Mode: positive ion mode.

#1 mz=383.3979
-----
383.400 | 4 "C24H51N2O+ (precursor)"
366.373 | 100 "C24H48NO+"
349.347 | 24
331.337 | 11
-----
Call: Composition C24H51N2O+; not identified further. It comes off at 5.3 min.

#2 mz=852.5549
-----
852.556 | 26 "C43H83NO13P+ (precursor)"
835.532 | 18 "C43H80O13P+"
575.503 | 100 "C37H67O4+"
-----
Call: Likely formula C43H79O13P ([M+NH4]+, ion C43H83NO13P+). It comes off at 5.4 min.

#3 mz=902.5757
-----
902.572 | 19 "C47H85NO13P+ (precursor)"
885.546 | 19 "C47H82O13P+"
625.516 | 100
339.288 | 6 "C21H39O3+"
-----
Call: Likely formula C47H81O13P ([M+NH4]+, ion C47H85NO13P+). It comes off at 5.4 min.

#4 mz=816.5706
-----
816.568 | 70 "C44H83NO10P+ (precursor)"
799.543 | 62 "C44H80O10P+"
781.535 | 15 "C44H78O9P+"
763.526 | 5 "C44H76O8P+"
627.532 | 7 "C41H71O4+"
600.503 | 33
365.304 | 18 "C23H41O3+"
363.289 | 87 "C23H39O3+"
339.289 | 100 "C21H39O3+"
337.273 | 15 "C21H37O3+"
-----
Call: Likely formula C44H79O10P ([M+NH4]+, ion C44H83NO10P+). It comes off at 5.5 min.

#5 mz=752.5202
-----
752.519 | 100 "C40H76NNaO8P+ (precursor)"
694.528 | 4
693.446 | 14 "C37H67NaO8P+"
569.453 | 10
547.472 | 3
184.073 | 1
146.982 | 1 "C2H5NaO4P+"
-----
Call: Likely formula C40H76NO8P ([M+Na]+, ion C40H76NNaO8P+). Class: Glycerophospholipids. It comes off at 5.5 min.

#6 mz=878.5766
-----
878.571 | 19 "C45H85NO13P+ (precursor)"
861.546 | 17 "C45H82O13P+"
601.516 | 100 "C39H69O4+"
-----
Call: Likely formula C45H81O13P ([M+NH4]+, ion C45H85NO13P+). It comes off at 5.6 min.

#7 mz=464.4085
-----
447.383 | 28 "C29H51O3+"
405.373 | 100 "C27H49O2+"
169.086 | 12 "C9H13O3+"
-----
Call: Composition C29H54NO3+; not identified further. It comes off at 5.6 min.

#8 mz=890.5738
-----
890.578 | 32 "C46H85NO13P+ (precursor)"
873.553 | 28 "C46H82O13P+"
832.576 | 7
630.553 | 20
613.521 | 100 "C40H69O4+"
327.289 | 4 "C20H39O3+"
-----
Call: Level 3: PI 37:4 | C46H81O13P | [M+NH4]+. It comes off at 5.7 min.

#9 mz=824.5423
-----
824.550 | 100 "C45H79NO10P+ (precursor)"
807.543 | 9
639.528 | 43
625.517 | 90
608.507 | 5
339.288 | 7 "C21H39O3+"
184.073 | 5
-----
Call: Level 3: PS 39:5 | C45H78NO10P | [M+H]+. It comes off at 5.7 min.

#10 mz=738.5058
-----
738.506 | 78 "C41H73NO8P+ (precursor)"
597.487 | 100 "C39H65O4+"
311.258 | 10 "C19H35O3+"
-----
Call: Composition C41H73NO8P+; not identified further. It comes off at 5.8 min.

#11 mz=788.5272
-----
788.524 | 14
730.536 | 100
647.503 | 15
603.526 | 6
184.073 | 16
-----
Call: Unassigned. It comes off at 5.8 min.

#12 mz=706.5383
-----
706.533 | 100 "C38H77NO8P+ (precursor)"
704.277 | 7
468.308 | 2 "C22H47NO7P+"
185.168 | 2
185.065 | 4
184.965 | 2
184.857 | 3
184.072 | 33 "C5H15NO4P+"
125.000 | 4 "C2H6O4P+"
86.098 | 2
-----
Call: Lipid: PC 30:0 (C38H76NO8P, [M+H]+). It comes off at 5.8 min.

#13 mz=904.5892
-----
904.587 | 12 "C47H87NO13P+ (precursor)"
887.561 | 18 "C47H84O13P+"
627.532 | 100 "C41H71O4+"
341.305 | 11 "C21H41O3+"
-----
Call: Level 3: PI 38:4 | C47H83O13P | [M+NH4]+. Sum composition; the individual chains are not resolved. It comes off at 5.9 min.

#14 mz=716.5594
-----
716.557 | 100 "C40H79NO7P+ (precursor)"
698.553 | 17
575.495 | 7
536.504 | 5 "C34H66NO3+"
518.494 | 6 "C34H64NO2+"
506.494 | 1 "C33H64NO2+"
264.269 | 3 "C18H34N+"
184.074 | 22 "C5H15NO4P+"
-----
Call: [M+H]+ of PC O-32:2, C40H78NO7P (rule-based lipid annotation). It comes off at 5.9 min.

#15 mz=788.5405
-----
788.543 | 94 "C42H79NO10P+ (precursor)"
647.505 | 18
603.535 | 100 "C39H71O4+"
-----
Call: Composition C42H79NO10P+; not identified further. It comes off at 5.9 min.

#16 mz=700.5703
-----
700.569 | 32 "C40H78NO8+ (precursor)"
682.559 | 100 "C40H76NO7+"
538.519 | 11 "C34H68NO3+"
520.508 | 65 "C34H66NO2+"
504.514 | 4 "C34H66NO+"
502.497 | 21 "C34H64NO+"
282.279 | 6 "C18H36NO+"
264.268 | 34 "C18H34N+"
252.268 | 4 "C17H34N+"
-----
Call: [M+H]+ of HexCer 18:1;O2/16:0, C40H77NO8 (rule-based lipid annotation). It comes off at 6.0 min.

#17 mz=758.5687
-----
758.565 | 100 "C42H81NO8P+ (precursor)"
756.139 | 3
494.323 | 1 "C24H49NO7P+"
184.072 | 24 "C5H15NO4P+"
125.001 | 2 "C2H6O4P+"
-----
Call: Fragments are those of a phosphatidylcholine. Mass fits PC 34:2, C42H80NO8P, as [M+H]+. It comes off at 6.1 min.

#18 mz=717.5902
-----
717.587 | 100 "C40H82N2O6P+ (precursor)"
715.292 | 6
699.578 | 16 "C40H80N2O5P+"
184.962 | 4
184.072 | 77 "C5H15NO4P+"
125.000 | 7 "C2H6O4P+"
86.098 | 3
-----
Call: Lipid: SM 35:1;O2 (C40H81N2O6P, [M+H]+). It comes off at 6.1 min.

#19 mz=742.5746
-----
742.564 | 100
735.557 | 1
734.561 | 3
733.551 | 3
732.555 | 2
683.464 | 2
601.508 | 25
600.504 | 3
599.503 | 2 "C39H67O4+"
184.073 | 18 "C5H15NO4P+"
-----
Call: ether phosphatidylcholine; PC O-34:3; C42H80NO7P; [M+H]+. It comes off at 6.1 min.

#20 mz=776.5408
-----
776.549 | 100 "C41H79NO10P+ (precursor)"
718.593 | 16
591.533 | 99 "C38H71O4+"
577.515 | 24 "C37H69O4+"
184.073 | 7
-----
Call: [M+H]+ of PS 35:1, C41H78NO10P (rule-based lipid annotation). It comes off at 6.1 min.

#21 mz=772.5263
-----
772.525 | 100 "C45H75NO7P+ (precursor)"
770.027 | 1
754.513 | 1 "C45H73NO6P+"
631.507 | 8 "C43H67O3+"
508.277 | 2
462.293 | 1
388.259 | 12 "C20H39NO4P+"
385.271 | 29
339.287 | 2 "C21H39O3+"
184.072 | 2 "C5H15NO4P+"
-----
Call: Composition C45H75NO7P+; not identified further. It comes off at 6.1 min.

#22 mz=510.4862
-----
510.491 | 21 "C32H64NO3+ (precursor)"
492.478 | 100 "C32H62NO2+"
474.466 | 8 "C32H60NO+"
282.281 | 8 "C18H36NO+"
264.268 | 69 "C18H34N+"
252.270 | 7 "C17H34N+"
236.237 | 9 "C16H30N+"
-----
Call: Lipid: Cer 18:1;O2/14:0 (C32H63NO3, [M+H]+). It comes off at 6.2 min.

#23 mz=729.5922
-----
729.586 | 100 "C41H82N2O6P+ (precursor)"
588.507 | 11
184.073 | 29 "C5H15NO4P+"
-----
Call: sphingomyelin; SM 36:2;O2; C41H81N2O6P; [M+H]+. It comes off at 6.2 min.

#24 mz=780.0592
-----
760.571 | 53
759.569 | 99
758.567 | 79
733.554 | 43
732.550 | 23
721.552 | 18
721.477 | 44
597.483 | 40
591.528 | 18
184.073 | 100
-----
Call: Not annotated. It comes off at 6.2 min.

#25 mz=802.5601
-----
802.562 | 100 "C43H81NO10P+ (precursor)"
785.542 | 5
661.514 | 5 "C37H74O7P+"
617.547 | 21 "C40H73O4+"
603.533 | 91 "C39H71O4+"
586.518 | 4 "C38H68NO3+"
184.072 | 4
-----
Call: Composition C43H81NO10P+; not identified further. Class: Glycerophospholipids. It comes off at 6.2 min.

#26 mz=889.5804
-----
889.574 | 25 "C47H86O13P+ (precursor)"
758.567 | 89
704.568 | 10
629.549 | 100 "C41H73O4+"
184.073 | 11 "C9H12O4+•"
-----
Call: Likely formula C47H85O13P ([M+H]+, ion C47H86O13P+). It comes off at 6.2 min.

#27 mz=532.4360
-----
532.434 | 100 "C33H58NO4+ (precursor)"
515.430 | 2
473.402 | 8
249.112 | 10 "C14H17O4+"
207.100 | 27 "C12H15O3+"
195.100 | 2
165.090 | 3 "C10H13O2+"
153.090 | 2
-----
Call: Likely formula C33H54O4 ([M+NH4]+, ion C33H58NO4+). It comes off at 6.2 min.
Chance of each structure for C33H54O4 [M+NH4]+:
- C=C(CCCC(C)CCCC(C)CCCC(C)C)CCc1c(C)c(OC(C)=O)c(C)c(C)c1OC(C)=O (in silico), p=0.11
- CCCCCCCCCCCCCCCCC(C)=CCc1c(C)c(OC(C)=O)c(C)c(C)c1OC(C)=O, p=0.06
- not listed, p=0.83

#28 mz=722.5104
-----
722.511 | 100 "C41H73NO7P+ (precursor)"
704.497 | 3 "C41H71NO6P+"
581.492 | 21 "C39H65O3+"
482.265 | 6 "C25H41NO6P+"
364.261 | 35
359.258 | 56 "C23H35O3+"
279.269 | 3 "C19H35O+"
266.283 | 3 "C18H36N+"
184.073 | 5 "C5H15NO4P+"
-----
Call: Composition C41H73NO7P+; not identified further. Class: Glycerophospholipids. It comes off at 6.2 min.

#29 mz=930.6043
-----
930.608 | 30 "C49H89NO13P+ (precursor)"
913.576 | 16 "C49H86O13P+"
758.566 | 7
653.548 | 100
-----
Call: [M+NH4]+ of PI 40:5, C49H85O13P (rule-based lipid annotation). It comes off at 6.2 min.

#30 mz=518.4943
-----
518.490 | 100 "C34H64NO2+ (precursor)"
500.486 | 8 "C34H62NO+"
280.264 | 11 "C18H34NO+"
264.266 | 3 "C18H34N+"
262.252 | 72 "C18H32N+"
250.254 | 9 "C17H32N+"
-----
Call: Composition C34H64NO2+; not identified further. It comes off at 6.3 min.

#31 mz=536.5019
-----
536.502 | 29 "C34H66NO3+ (precursor)"
518.491 | 100 "C34H64NO2+"
500.481 | 8 "C34H62NO+"
280.262 | 8 "C18H34NO+"
262.252 | 62 "C18H32N+"
250.253 | 5 "C17H32N+"
-----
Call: Likely formula C34H65NO3 ([M+H]+, ion C34H66NO3+). Class: Sphingolipids. It comes off at 6.3 min.

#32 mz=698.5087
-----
698.507 | 100 "C39H73NO7P+ (precursor)"
680.512 | 2
557.490 | 11 "C37H65O3+"
458.265 | 2 "C23H41NO6P+"
390.281 | 3
388.259 | 2 "C20H39NO4P+"
364.260 | 13 "C18H39NO4P+"
335.259 | 23 "C21H35O3+"
311.257 | 4 "C19H35O3+"
309.239 | 4
-----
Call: Likely formula C39H72NO7P ([M+H]+, ion C39H73NO7P+). It comes off at 6.3 min.

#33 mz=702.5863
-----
702.586 | 64 "C40H80NO8+ (precursor)"
540.533 | 100 "C34H70NO3+"
522.522 | 64 "C34H68NO2+"
284.295 | 6 "C18H38NO+"
-----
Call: Level 3: C40H79NO8 | [M+H]+ | HexCer 34:0;O2 or isomer. It comes off at 6.3 min.

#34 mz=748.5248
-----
730.516 | 5 "C43H73NO6P+"
607.506 | 49
482.269 | 11 "C25H41NO6P+"
390.277 | 63
388.262 | 8
361.275 | 11 "C23H37O3+"
359.258 | 100 "C23H35O3+"
186.078 | 9
185.076 | 24
184.073 | 81 "C5H15NO4P+"
-----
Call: Composition C43H75NO7P+; not identified further. Class: Glycerophospholipids. It comes off at 6.3 min.

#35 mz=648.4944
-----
648.498 | 100 "C35H71NO7P+ (precursor)"
507.477 | 17 "C33H63O3+"
408.252 | 4 "C19H39NO6P+"
364.262 | 30 "C18H39NO4P+"
285.243 | 51 "C17H33O3+"
279.269 | 3 "C19H35O+"
266.284 | 2 "C18H36N+"
-----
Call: Likely formula C35H70NO7P ([M+H]+, ion C35H71NO7P+). It comes off at 6.4 min.

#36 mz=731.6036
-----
731.602 | 100 "C41H84N2O6P+ (precursor)"
729.263 | 4
713.594 | 11 "C41H82N2O5P+"
184.072 | 62 "C5H15NO4P+"
125.000 | 5 "C2H6O4P+"
-----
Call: Level 3: SM 36:1;O2 | C41H83N2O6P | [M+H]+. It comes off at 6.4 min.

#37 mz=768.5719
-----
751.545 | 11 "C40H80O10P+"
627.524 | 21
579.531 | 100 "C37H71O4+"
-----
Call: PG 34:0, C40H79O10P, [M+NH4]+; phosphatidylglycerol (or its isomer BMP) by its class-specific fragments. Sum composition; the individual chains are not resolved. It comes off at 6.4 min.

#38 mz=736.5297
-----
734.215 | 9
186.078 | 36
185.076 | 62
184.073 | 100 "C5H15NO4P+"
125.000 | 6 "C2H6O4P+"
-----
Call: Level 3: PC O-34:6 | C42H74NO7P | [M+H]+. Only the total of carbons and double bonds is known. It comes off at 6.5 min.

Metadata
Source: Homo sapiens
Study design: Glioblastoma stem-like cells (GSC 8-11) were transduced with lentiviral shRNA against ACADM (two hairpins) or a scrambled control to see how lipid levels change when ACADM is knocked down. Each sample was split into four replicates for lipidomics.
Material: cultured cells
Genotype: scrambled shRNA control
Strain: GSC 8-11
Title: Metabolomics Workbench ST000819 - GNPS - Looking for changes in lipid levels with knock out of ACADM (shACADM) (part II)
Tags: Metabolomics Workbench, ST000819, MS analysis
MassIVE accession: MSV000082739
